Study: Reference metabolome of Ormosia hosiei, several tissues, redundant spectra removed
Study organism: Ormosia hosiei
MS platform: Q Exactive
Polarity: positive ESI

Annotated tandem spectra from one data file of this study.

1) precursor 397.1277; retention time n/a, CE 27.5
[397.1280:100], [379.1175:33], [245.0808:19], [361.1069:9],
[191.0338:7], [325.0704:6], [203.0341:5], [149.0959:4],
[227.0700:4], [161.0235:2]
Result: The ion is C22H21O7+. Estimated probability 0.98.
Peaks:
- m/z 149.0959 C10H13O+
- m/z 161.0235 C9H5O3+
- m/z 191.0338 C10H7O4+
- m/z 203.0341 C11H7O4+ loss of C11H14O3
- m/z 227.0700 C14H11O3+ loss of C8H10O4
- m/z 245.0808 C14H13O4+ loss of C8H8O3
- m/z 325.0704 C18H13O6+ loss of C4H8O
- m/z 361.1069 C22H17O5+ loss of 2 H2O
- m/z 379.1175 C22H19O6+ loss of H2O
- m/z 397.1280 C22H21O7+ precursor

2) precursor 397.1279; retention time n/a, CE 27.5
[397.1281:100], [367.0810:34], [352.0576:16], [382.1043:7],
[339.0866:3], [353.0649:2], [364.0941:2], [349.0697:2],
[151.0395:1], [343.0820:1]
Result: The ion is C22H21O7+. Estimated probability 1.00.
Peaks:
- m/z 151.0395 C8H7O3+
- m/z 339.0866 C19H15O6+ loss of C3H6O
- m/z 343.0820 C18H15O7+ loss of C4H6
- m/z 349.0697 C20H13O6+ loss of C2H8O
- m/z 353.0649 C19H13O7+ loss of C3H8
- m/z 367.0810 C20H15O7+ loss of C2H6
- m/z 382.1043 C21H18O7+•
- m/z 397.1281 C22H21O7+ precursor

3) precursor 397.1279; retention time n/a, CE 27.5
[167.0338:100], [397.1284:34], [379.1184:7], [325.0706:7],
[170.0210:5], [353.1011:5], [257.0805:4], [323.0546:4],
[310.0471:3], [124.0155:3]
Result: The ion is C22H21O7+. Estimated probability 0.94.
Peaks:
- m/z 167.0338 C8H7O4+
- m/z 257.0805 C15H13O4+ loss of C7H8O3
- m/z 325.0706 C18H13O6+ loss of C4H8O
- m/z 353.1011 C20H17O6+ loss of C2H4O
- m/z 379.1184 C22H19O6+ loss of H2O
- m/z 397.1284 C22H21O7+ precursor

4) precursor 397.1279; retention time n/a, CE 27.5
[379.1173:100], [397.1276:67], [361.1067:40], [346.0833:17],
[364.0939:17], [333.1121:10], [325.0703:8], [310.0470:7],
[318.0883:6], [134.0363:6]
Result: The ion is C22H21O7+. Class: Isoflavonoids. Estimated probability 1.00.
Peaks:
- m/z 325.0703 C18H13O6+ loss of C4H8O
- m/z 333.1121 C21H17O4+ loss of CH2O2 + H2O
- m/z 346.0833 C21H14O5+•
- m/z 361.1067 C22H17O5+ loss of 2 H2O
- m/z 364.0939 C21H16O6+•
- m/z 379.1173 C22H19O6+ loss of H2O
- m/z 397.1276 C22H21O7+ precursor

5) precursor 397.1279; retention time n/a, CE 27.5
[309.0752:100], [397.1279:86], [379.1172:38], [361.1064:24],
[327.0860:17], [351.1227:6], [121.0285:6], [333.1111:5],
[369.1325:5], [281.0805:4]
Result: The ion is C22H21O7+. Estimated probability 0.98.
Peaks:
- m/z 121.0285 C7H5O2+
- m/z 281.0805 C17H13O4+ loss of C5H8O3
- m/z 309.0752 C18H13O5+ loss of C4H8O2
- m/z 327.0860 C18H15O6+ loss of C4H6O
- m/z 333.1111 C21H17O4+ loss of CH2O2 + H2O
- m/z 351.1227 C21H19O5+ loss of CH2O2
- m/z 361.1064 C22H17O5+ loss of 2 H2O
- m/z 369.1325 C21H21O6+ loss of CO
- m/z 379.1172 C22H19O6+ loss of H2O
- m/z 397.1279 C22H21O7+ precursor

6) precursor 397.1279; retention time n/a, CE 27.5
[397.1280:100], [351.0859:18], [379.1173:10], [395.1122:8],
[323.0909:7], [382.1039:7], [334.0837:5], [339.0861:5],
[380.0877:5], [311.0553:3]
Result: The ion is C22H21O7+. Estimated probability 0.99.
Peaks:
- m/z 311.0553 C17H11O6+ loss of C5H10O
- m/z 323.0909 C19H15O5+ loss of C3H6O2
- m/z 334.0837 C20H14O5+•
- m/z 339.0861 C19H15O6+ loss of C3H6O
- m/z 351.0859 C20H15O6+ loss of C2H6O
- m/z 379.1173 C22H19O6+ loss of H2O
- m/z 382.1039 C21H18O7+•
- m/z 397.1280 C22H21O7+ precursor

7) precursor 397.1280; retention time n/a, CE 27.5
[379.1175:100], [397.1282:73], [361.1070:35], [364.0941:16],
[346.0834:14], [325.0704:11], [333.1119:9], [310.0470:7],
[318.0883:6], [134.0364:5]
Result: The ion is C22H21O7+. Class: Isoflavonoids. Estimated probability 1.00.
Peaks:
- m/z 325.0704 C18H13O6+ loss of C4H8O
- m/z 333.1119 C21H17O4+ loss of CH2O2 + H2O
- m/z 346.0834 C21H14O5+•
- m/z 361.1070 C22H17O5+ loss of 2 H2O
- m/z 364.0941 C21H16O6+•
- m/z 379.1175 C22H19O6+ loss of H2O
- m/z 397.1282 C22H21O7+ precursor

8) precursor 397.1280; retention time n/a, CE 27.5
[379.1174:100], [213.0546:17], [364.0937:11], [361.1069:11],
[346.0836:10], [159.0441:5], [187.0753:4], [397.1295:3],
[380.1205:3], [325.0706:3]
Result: The ion is C22H21O7+. Class: Isoflavonoids. Estimated probability 1.00.
Peaks:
- m/z 159.0441 C10H7O2+
- m/z 187.0753 C12H11O2+
- m/z 213.0546 C13H9O3+ loss of C9H12O4
- m/z 361.1069 C22H17O5+ loss of 2 H2O
- m/z 364.0937 C21H16O6+•
- m/z 379.1174 C22H19O6+ loss of H2O
- m/z 397.1295 C22H21O7+ precursor

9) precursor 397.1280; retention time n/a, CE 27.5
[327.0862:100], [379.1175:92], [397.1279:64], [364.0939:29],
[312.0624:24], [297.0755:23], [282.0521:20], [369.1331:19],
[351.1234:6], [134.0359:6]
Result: The ion is C22H21O7+. Estimated probability 0.99.
Peaks:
- m/z 282.0521 C16H10O5+•
- m/z 297.0755 C17H13O5+ loss of C5H8O2
- m/z 312.0624 C17H12O6+•
- m/z 327.0862 C18H15O6+ loss of C4H6O
- m/z 351.1234 C21H19O5+ loss of CH2O2
- m/z 364.0939 C21H16O6+•
- m/z 369.1331 C21H21O6+ loss of CO
- m/z 379.1175 C22H19O6+ loss of H2O
- m/z 397.1279 C22H21O7+ precursor

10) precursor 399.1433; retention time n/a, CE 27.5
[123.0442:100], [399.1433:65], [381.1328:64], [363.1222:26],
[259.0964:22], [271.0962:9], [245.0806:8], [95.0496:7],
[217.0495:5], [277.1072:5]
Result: The ion is C22H23O7+. Estimated probability 0.97.
Peaks:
- m/z 95.0496 C6H7O+
- m/z 123.0442 C7H7O2+
- m/z 217.0495 C12H9O4+ loss of C10H14O3
- m/z 245.0806 C14H13O4+ loss of C8H10O3
- m/z 259.0964 C15H15O4+ loss of C7H8O3
- m/z 271.0962 C16H15O4+ loss of C6H8O3
- m/z 277.1072 C15H17O5+ loss of C7H6O2
- m/z 363.1222 C22H19O5+ loss of 2 H2O
- m/z 381.1328 C22H21O6+ loss of H2O
- m/z 399.1433 C22H23O7+ precursor

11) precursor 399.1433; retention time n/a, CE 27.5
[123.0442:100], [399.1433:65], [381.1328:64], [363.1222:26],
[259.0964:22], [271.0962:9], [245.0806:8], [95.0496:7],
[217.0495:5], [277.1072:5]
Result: The ion is C22H23O7+. Estimated probability 0.97.
Peaks:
- m/z 95.0496 C6H7O+
- m/z 123.0442 C7H7O2+
- m/z 217.0495 C12H9O4+ loss of C10H14O3
- m/z 245.0806 C14H13O4+ loss of C8H10O3
- m/z 259.0964 C15H15O4+ loss of C7H8O3
- m/z 271.0962 C16H15O4+ loss of C6H8O3
- m/z 277.1072 C15H17O5+ loss of C7H6O2
- m/z 363.1222 C22H19O5+ loss of 2 H2O
- m/z 381.1328 C22H21O6+ loss of H2O
- m/z 399.1433 C22H23O7+ precursor

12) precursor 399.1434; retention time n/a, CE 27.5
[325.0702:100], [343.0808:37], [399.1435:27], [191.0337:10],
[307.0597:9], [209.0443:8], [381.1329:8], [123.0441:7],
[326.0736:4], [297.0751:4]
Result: Ion C22H23O7+, likely [M+H]+ of C22H22O7; structure open. Estimated probability 0.84.
Chance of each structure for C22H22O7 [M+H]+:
- CC(C)=CCc1c(O)c(CCO)c(O)c2c(=O)c(-c3ccc(O)c(O)c3)coc12: 0.40
- something else: 0.60
Peaks:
- m/z 123.0441 C7H7O2+
- m/z 191.0337 C10H7O4+
- m/z 209.0443 C10H9O5+ loss of C12H14O2
- m/z 325.0702 C18H13O6+ loss of C4H10O
- m/z 343.0808 C18H15O7+ loss of C4H8
- m/z 381.1329 C22H21O6+ loss of H2O
- m/z 399.1435 C22H23O7+ precursor

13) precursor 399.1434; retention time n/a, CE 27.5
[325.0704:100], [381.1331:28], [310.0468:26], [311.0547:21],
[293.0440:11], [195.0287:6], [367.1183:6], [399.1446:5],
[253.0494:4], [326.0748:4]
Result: The ion is C22H23O7+. Estimated probability 0.97.
Peaks:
- m/z 195.0287 C9H7O5+
- m/z 310.0468 C17H10O6+•
- m/z 311.0547 C17H11O6+ loss of C5H12O
- m/z 325.0704 C18H13O6+ loss of C4H10O
- m/z 367.1183 C21H19O6+ loss of CH4O
- m/z 381.1331 C22H21O6+ loss of H2O
- m/z 399.1446 C22H23O7+ precursor

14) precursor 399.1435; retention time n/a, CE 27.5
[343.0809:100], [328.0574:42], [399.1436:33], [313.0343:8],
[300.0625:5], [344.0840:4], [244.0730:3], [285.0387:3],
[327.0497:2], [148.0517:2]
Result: Ion C22H23O7+, likely [M+H]+ of C22H22O7; structure open. Class: Flavonoids. Estimated probability 0.97.
Peaks:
- m/z 313.0343 C16H9O7+ loss of C6H14
- m/z 328.0574 C17H12O7+•
- m/z 343.0809 C18H15O7+ loss of C4H8
- m/z 399.1436 C22H23O7+ precursor

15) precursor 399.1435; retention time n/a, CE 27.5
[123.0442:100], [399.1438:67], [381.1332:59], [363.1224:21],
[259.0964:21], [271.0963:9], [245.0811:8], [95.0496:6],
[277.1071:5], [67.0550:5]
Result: The ion is C22H23O7+. Estimated probability 0.97.
Peaks:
- m/z 67.0550 C5H7+
- m/z 95.0496 C6H7O+
- m/z 123.0442 C7H7O2+
- m/z 245.0811 C14H13O4+ loss of C8H10O3
- m/z 259.0964 C15H15O4+ loss of C7H8O3
- m/z 271.0963 C16H15O4+ loss of C6H8O3
- m/z 277.1071 C15H17O5+ loss of C7H6O2
- m/z 363.1224 C22H19O5+ loss of 2 H2O
- m/z 381.1332 C22H21O6+ loss of H2O
- m/z 399.1438 C22H23O7+ precursor

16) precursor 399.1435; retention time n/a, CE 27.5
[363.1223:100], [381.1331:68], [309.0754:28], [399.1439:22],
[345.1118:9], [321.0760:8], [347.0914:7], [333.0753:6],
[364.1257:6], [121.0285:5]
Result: The ion is C22H23O7+. Estimated probability 1.00.
Peaks:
- m/z 121.0285 C7H5O2+
- m/z 309.0754 C18H13O5+ loss of C4H10O2
- m/z 321.0760 C19H13O5+ loss of C3H10O2
- m/z 333.0753 C20H13O5+ loss of C2H10O2
- m/z 345.1118 C22H17O4+ loss of 3 H2O
- m/z 347.0914 C21H15O5+ loss of CH8O2
- m/z 363.1223 C22H19O5+ loss of 2 H2O
- m/z 381.1331 C22H21O6+ loss of H2O
- m/z 399.1439 C22H23O7+ precursor

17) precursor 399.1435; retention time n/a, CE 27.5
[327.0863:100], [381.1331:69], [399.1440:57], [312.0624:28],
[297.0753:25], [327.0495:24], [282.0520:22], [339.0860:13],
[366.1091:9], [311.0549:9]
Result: The ion is C22H23O7+. Estimated probability 1.00.
Peaks:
- m/z 282.0520 C16H10O5+•
- m/z 297.0753 C17H13O5+ loss of C5H10O2
- m/z 311.0549 C17H11O6+ loss of C5H12O
- m/z 312.0624 C17H12O6+•
- m/z 327.0495 C17H11O7+ loss of C5H12
- m/z 327.0863 C18H15O6+ loss of C4H8O
- m/z 339.0860 C19H15O6+ loss of C3H8O
- m/z 381.1331 C22H21O6+ loss of H2O
- m/z 399.1440 C22H23O7+ precursor

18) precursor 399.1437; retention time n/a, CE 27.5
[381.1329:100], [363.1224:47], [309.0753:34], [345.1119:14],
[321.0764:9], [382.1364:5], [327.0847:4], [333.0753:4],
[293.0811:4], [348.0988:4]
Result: Ion C22H23O7+, likely [M+H]+ of C22H22O7; structure open. Estimated probability 1.00.
Peaks:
- m/z 293.0811 C18H13O4+ loss of C4H10O3
- m/z 309.0753 C18H13O5+ loss of C4H10O2
- m/z 321.0764 C19H13O5+ loss of C3H10O2
- m/z 333.0753 C20H13O5+ loss of C2H10O2
- m/z 345.1119 C22H17O4+ loss of 3 H2O
- m/z 363.1224 C22H19O5+ loss of 2 H2O
- m/z 381.1329 C22H21O6+ loss of H2O

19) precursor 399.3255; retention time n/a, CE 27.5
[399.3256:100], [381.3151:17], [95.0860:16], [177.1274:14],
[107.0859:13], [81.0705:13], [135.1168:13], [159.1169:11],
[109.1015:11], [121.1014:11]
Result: The ion is C27H43O2+. Estimated probability 1.00.
Peaks:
- m/z 81.0705 C6H9+
- m/z 95.0860 C7H11+
- m/z 107.0859 C8H11+
- m/z 109.1015 C8H13+
- m/z 121.1014 C9H13+
- m/z 135.1168 C10H15+
- m/z 159.1169 C12H15+
- m/z 177.1274 C12H17O+
- m/z 381.3151 C27H41O+ loss of H2O
- m/z 399.3256 C27H43O2+ precursor

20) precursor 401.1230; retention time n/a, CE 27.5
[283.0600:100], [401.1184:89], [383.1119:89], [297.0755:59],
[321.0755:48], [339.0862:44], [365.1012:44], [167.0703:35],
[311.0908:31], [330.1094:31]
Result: Unassigned.

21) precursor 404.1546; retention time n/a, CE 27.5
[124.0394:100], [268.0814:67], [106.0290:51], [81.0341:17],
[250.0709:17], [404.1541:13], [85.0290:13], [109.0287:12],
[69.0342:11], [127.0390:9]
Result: Ion C17H26NO10+, likely [M+H]+ of C17H25NO10; structure open. Estimated probability 0.95.
Peaks:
- m/z 69.0342 C4H5O+
- m/z 81.0341 C5H5O+
- m/z 85.0290 C4H5O2+
- m/z 106.0290 C6H4NO+
- m/z 109.0287 C6H5O2+
- m/z 124.0394 C6H6NO2+
- m/z 127.0390 C6H7O3+
- m/z 268.0814 C12H14NO6+ loss of C5H12O4
- m/z 404.1541 C17H26NO10+ precursor

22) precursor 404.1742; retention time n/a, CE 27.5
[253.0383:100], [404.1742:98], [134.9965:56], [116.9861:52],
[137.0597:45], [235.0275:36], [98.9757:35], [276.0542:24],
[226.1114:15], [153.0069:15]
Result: Not annotated.

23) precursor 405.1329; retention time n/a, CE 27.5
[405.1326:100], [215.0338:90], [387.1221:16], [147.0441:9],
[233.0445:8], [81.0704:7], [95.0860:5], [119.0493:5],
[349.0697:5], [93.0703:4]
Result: Ion formula probably C24H21O6+. Estimated probability 0.63.
Peaks:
- m/z 81.0704 C6H9+
- m/z 93.0703 C7H9+
- m/z 95.0860 C7H11+
- m/z 119.0493 C8H7O+
- m/z 147.0441 C9H7O2+
- m/z 215.0338 C12H7O4+ loss of C12H14O2
- m/z 233.0445 C12H9O5+ loss of C12H12O
- m/z 349.0697 C20H13O6+ loss of C4H8
- m/z 387.1221 C24H19O5+ loss of H2O
- m/z 405.1326 C24H21O6+ precursor

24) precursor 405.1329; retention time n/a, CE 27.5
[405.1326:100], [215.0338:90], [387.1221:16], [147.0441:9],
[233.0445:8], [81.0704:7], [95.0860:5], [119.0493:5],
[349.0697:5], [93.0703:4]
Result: Ion formula probably C24H21O6+. Estimated probability 0.63.
Peaks:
- m/z 81.0704 C6H9+
- m/z 93.0703 C7H9+
- m/z 95.0860 C7H11+
- m/z 119.0493 C8H7O+
- m/z 147.0441 C9H7O2+
- m/z 215.0338 C12H7O4+ loss of C12H14O2
- m/z 233.0445 C12H9O5+ loss of C12H12O
- m/z 349.0697 C20H13O6+ loss of C4H8
- m/z 387.1221 C24H19O5+ loss of H2O
- m/z 405.1326 C24H21O6+ precursor

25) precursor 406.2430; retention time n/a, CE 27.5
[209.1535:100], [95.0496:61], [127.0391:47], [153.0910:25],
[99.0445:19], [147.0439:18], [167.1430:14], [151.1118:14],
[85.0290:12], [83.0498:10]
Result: Ion C19H36NO8+, likely [M+NH4]+ of C19H32O8; structure open. Estimated probability 0.96.
Peaks:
- m/z 83.0498 C5H7O+
- m/z 85.0290 C4H5O2+
- m/z 95.0496 C6H7O+
- m/z 99.0445 C5H7O2+
- m/z 127.0391 C6H7O3+
- m/z 147.0439 C9H7O2+
- m/z 151.1118 C10H15O+
- m/z 153.0910 C9H13O2+
- m/z 167.1430 C11H19O+
- m/z 209.1535 C13H21O2+ loss of C6H15NO6

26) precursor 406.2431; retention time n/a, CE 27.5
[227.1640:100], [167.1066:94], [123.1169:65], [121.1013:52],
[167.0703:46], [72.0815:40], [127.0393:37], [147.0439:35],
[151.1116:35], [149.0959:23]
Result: The ion is C19H36NO8+. Estimated probability 1.00.
Peaks:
- m/z 121.1013 C9H13+
- m/z 123.1169 C9H15+
- m/z 127.0393 C6H7O3+
- m/z 147.0439 C9H7O2+
- m/z 149.0959 C10H13O+
- m/z 151.1116 C10H15O+
- m/z 167.0703 C9H11O3+
- m/z 167.1066 C10H15O2+
- m/z 227.1640 C13H23O3+ loss of C6H13NO5

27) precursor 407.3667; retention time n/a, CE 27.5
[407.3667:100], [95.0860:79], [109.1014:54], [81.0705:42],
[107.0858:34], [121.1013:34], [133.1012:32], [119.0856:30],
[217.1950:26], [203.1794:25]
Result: The ion is C30H47+. Estimated probability 0.97.
Peaks:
- m/z 81.0705 C6H9+
- m/z 95.0860 C7H11+
- m/z 107.0858 C8H11+
- m/z 109.1014 C8H13+
- m/z 119.0856 C9H11+
- m/z 121.1013 C9H13+
- m/z 133.1012 C10H13+
- m/z 203.1794 C15H23+
- m/z 217.1950 C16H25+ loss of C14H22
- m/z 407.3667 C30H47+ precursor

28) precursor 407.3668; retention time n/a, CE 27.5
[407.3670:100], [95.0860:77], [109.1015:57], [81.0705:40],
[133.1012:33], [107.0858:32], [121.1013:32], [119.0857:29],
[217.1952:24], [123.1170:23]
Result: The ion is C30H47+. Estimated probability 0.97.
Peaks:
- m/z 81.0705 C6H9+
- m/z 95.0860 C7H11+
- m/z 107.0858 C8H11+
- m/z 109.1015 C8H13+
- m/z 119.0857 C9H11+
- m/z 121.1013 C9H13+
- m/z 123.1170 C9H15+
- m/z 133.1012 C10H13+
- m/z 217.1952 C16H25+ loss of C14H22
- m/z 407.3670 C30H47+ precursor

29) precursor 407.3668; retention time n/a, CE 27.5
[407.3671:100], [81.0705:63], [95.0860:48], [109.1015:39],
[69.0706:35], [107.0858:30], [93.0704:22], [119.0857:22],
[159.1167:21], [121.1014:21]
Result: The ion is C30H47+. Estimated probability 0.97.
Peaks:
- m/z 69.0706 C5H9+
- m/z 81.0705 C6H9+
- m/z 93.0704 C7H9+
- m/z 95.0860 C7H11+
- m/z 107.0858 C8H11+
- m/z 109.1015 C8H13+
- m/z 119.0857 C9H11+
- m/z 121.1014 C9H13+
- m/z 159.1167 C12H15+
- m/z 407.3671 C30H47+ precursor

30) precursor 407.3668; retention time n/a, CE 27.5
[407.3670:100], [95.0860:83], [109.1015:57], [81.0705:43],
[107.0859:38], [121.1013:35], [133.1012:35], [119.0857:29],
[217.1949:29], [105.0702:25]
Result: The ion is C30H47+. Estimated probability 0.97.
Peaks:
- m/z 81.0705 C6H9+
- m/z 95.0860 C7H11+
- m/z 105.0702 C8H9+
- m/z 107.0859 C8H11+
- m/z 109.1015 C8H13+
- m/z 119.0857 C9H11+
- m/z 121.1013 C9H13+
- m/z 133.1012 C10H13+
- m/z 217.1949 C16H25+ loss of C14H22
- m/z 407.3670 C30H47+ precursor

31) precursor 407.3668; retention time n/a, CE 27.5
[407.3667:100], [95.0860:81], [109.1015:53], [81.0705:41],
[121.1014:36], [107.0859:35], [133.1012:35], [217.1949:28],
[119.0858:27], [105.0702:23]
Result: The ion is C30H47+. Estimated probability 0.97.
Peaks:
- m/z 81.0705 C6H9+
- m/z 95.0860 C7H11+
- m/z 105.0702 C8H9+
- m/z 107.0859 C8H11+
- m/z 109.1015 C8H13+
- m/z 119.0858 C9H11+
- m/z 121.1014 C9H13+
- m/z 133.1012 C10H13+
- m/z 217.1949 C16H25+ loss of C14H22
- m/z 407.3667 C30H47+ precursor

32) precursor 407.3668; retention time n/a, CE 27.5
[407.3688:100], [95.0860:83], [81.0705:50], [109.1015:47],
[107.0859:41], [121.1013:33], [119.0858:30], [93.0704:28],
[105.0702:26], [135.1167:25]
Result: The ion is C30H47+. Estimated probability 0.97.
Peaks:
- m/z 81.0705 C6H9+
- m/z 93.0704 C7H9+
- m/z 95.0860 C7H11+
- m/z 105.0702 C8H9+
- m/z 107.0859 C8H11+
- m/z 109.1015 C8H13+
- m/z 119.0858 C9H11+
- m/z 121.1013 C9H13+
- m/z 135.1167 C10H15+
- m/z 407.3688 C30H47+ precursor

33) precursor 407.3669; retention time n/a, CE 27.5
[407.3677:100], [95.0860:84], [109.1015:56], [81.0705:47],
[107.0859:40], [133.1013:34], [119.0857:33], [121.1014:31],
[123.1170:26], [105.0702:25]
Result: The ion is C30H47+. Estimated probability 0.97.
Peaks:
- m/z 81.0705 C6H9+
- m/z 95.0860 C7H11+
- m/z 105.0702 C8H9+
- m/z 107.0859 C8H11+
- m/z 109.1015 C8H13+
- m/z 119.0857 C9H11+
- m/z 121.1014 C9H13+
- m/z 123.1170 C9H15+
- m/z 133.1013 C10H13+
- m/z 407.3677 C30H47+ precursor

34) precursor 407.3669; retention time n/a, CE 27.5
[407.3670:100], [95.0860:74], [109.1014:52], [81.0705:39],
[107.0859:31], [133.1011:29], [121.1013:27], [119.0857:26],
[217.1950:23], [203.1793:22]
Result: The ion is C30H47+. Estimated probability 0.97.
Peaks:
- m/z 81.0705 C6H9+
- m/z 95.0860 C7H11+
- m/z 107.0859 C8H11+
- m/z 109.1014 C8H13+
- m/z 119.0857 C9H11+
- m/z 121.1013 C9H13+
- m/z 133.1011 C10H13+
- m/z 203.1793 C15H23+
- m/z 217.1950 C16H25+ loss of C14H22
- m/z 407.3670 C30H47+ precursor

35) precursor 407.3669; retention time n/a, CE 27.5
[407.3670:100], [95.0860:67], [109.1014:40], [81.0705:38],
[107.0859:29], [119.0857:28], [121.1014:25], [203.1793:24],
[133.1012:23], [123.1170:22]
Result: The ion is C30H47+. Estimated probability 0.97.
Peaks:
- m/z 81.0705 C6H9+
- m/z 95.0860 C7H11+
- m/z 107.0859 C8H11+
- m/z 109.1014 C8H13+
- m/z 119.0857 C9H11+
- m/z 121.1014 C9H13+
- m/z 123.1170 C9H15+
- m/z 133.1012 C10H13+
- m/z 203.1793 C15H23+
- m/z 407.3670 C30H47+ precursor

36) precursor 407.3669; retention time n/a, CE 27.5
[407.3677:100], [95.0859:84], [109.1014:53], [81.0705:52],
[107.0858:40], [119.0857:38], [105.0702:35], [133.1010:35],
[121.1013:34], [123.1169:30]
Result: The ion is C30H47+. Estimated probability 0.97.
Peaks:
- m/z 81.0705 C6H9+
- m/z 95.0859 C7H11+
- m/z 105.0702 C8H9+
- m/z 107.0858 C8H11+
- m/z 109.1014 C8H13+
- m/z 119.0857 C9H11+
- m/z 121.1013 C9H13+
- m/z 123.1169 C9H15+
- m/z 133.1010 C10H13+
- m/z 407.3677 C30H47+ precursor

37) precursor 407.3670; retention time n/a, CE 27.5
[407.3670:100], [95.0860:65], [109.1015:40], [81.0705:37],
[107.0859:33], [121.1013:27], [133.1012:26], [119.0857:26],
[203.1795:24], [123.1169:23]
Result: The ion is C30H47+. Estimated probability 0.97.
Peaks:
- m/z 81.0705 C6H9+
- m/z 95.0860 C7H11+
- m/z 107.0859 C8H11+
- m/z 109.1015 C8H13+
- m/z 119.0857 C9H11+
- m/z 121.1013 C9H13+
- m/z 123.1169 C9H15+
- m/z 133.1012 C10H13+
- m/z 203.1795 C15H23+
- m/z 407.3670 C30H47+ precursor

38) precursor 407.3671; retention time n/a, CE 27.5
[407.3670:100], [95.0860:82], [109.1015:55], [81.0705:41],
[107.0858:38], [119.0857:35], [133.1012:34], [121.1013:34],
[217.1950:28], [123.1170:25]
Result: The ion is C30H47+. Estimated probability 0.97.
Peaks:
- m/z 81.0705 C6H9+
- m/z 95.0860 C7H11+
- m/z 107.0858 C8H11+
- m/z 109.1015 C8H13+
- m/z 119.0857 C9H11+
- m/z 121.1013 C9H13+
- m/z 123.1170 C9H15+
- m/z 133.1012 C10H13+
- m/z 217.1950 C16H25+ loss of C14H22
- m/z 407.3670 C30H47+ precursor
